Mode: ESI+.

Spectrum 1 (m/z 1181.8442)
411.3597 100 C29H47O+
412.3643 30
413.3681 4
429.3729 15 C29H49O2+
430.3743 5
591.4238 54
592.4241 23
593.4319 5
The ion is C70H117O14+. Likely class: Steroids and steroid derivatives. RT 8.3 min.

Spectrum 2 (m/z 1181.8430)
411.3608 100 C29H47O+
412.3632 32
413.3704 4
429.3692 16 C29H49O2+
430.3756 6
591.4244 58
592.4296 22
593.4289 4
The ion is C70H117O14+. Likely class: Steroids and steroid derivatives. RT 8.3 min.

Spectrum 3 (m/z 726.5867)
89.0537 5
127.0358 3
135.1162 3
158.9613 4
205.0394 4
233.1736 3
233.2232 4
250.2537 9
262.2508 100 C18H32N+
263.2505 25
265.1970 3
280.2300 3
280.2586 17
281.2695 5
284.2883 9
305.1364 3
310.2286 3
317.2083 3
365.1374 3
467.2843 3
469.2833 6
503.3879 3
516.5095 7
528.5099 9
529.5202 4
530.5283 5 C36H68NO+
546.5229 22 C36H68NO2+
547.5178 6
567.4315 3
655.4672 3
708.5695 18
723.4660 3
723.5762 38
724.5737 23
724.9474 3
726.5803 7 precursor
Lipid HexCer 36:2;O2 (C42H79NO8, [M+H]+); chains and positions are not fixed. RT 11.2 min.

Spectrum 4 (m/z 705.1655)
115.0720 9
117.0873 11
157.1191 4
175.1317 8 C9H19O3+
176.1356 4
186.1219 4
215.1419 6
226.9508 4
233.1700 14 C16H22F+
235.1617 3
244.1644 5 C11H22N3O3+
291.2113 4
292.2172 4
309.2255 4
331.2281 3
365.1337 100
366.1374 17
367.1365 5
380.7519 3
389.2507 6
438.2833 4
438.7898 4
445.2762 4
447.2869 12 C26H35N6O+
467.3088 4
493.8372 3
505.3284 12
507.3375 3
525.3442 5
561.3674 5
563.3767 7
583.8994 5
621.4118 13
679.4562 12
680.4590 3
702.5287 3
Formula C30H34BrFN6O8 ([M+H]+), rings plus double bonds: 16. No structure assigned. RT 13.0 min.

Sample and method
Organism or sample type: Homo sapiens
MS platform: maXis
Study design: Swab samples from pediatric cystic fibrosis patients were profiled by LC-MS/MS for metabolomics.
Clinical group: pediatric cystic fibrosis
Method: maXis LC-MS/MS
Project: Pediatric CF samples
Keywords: Cystic fibrosis, pediatric
Repository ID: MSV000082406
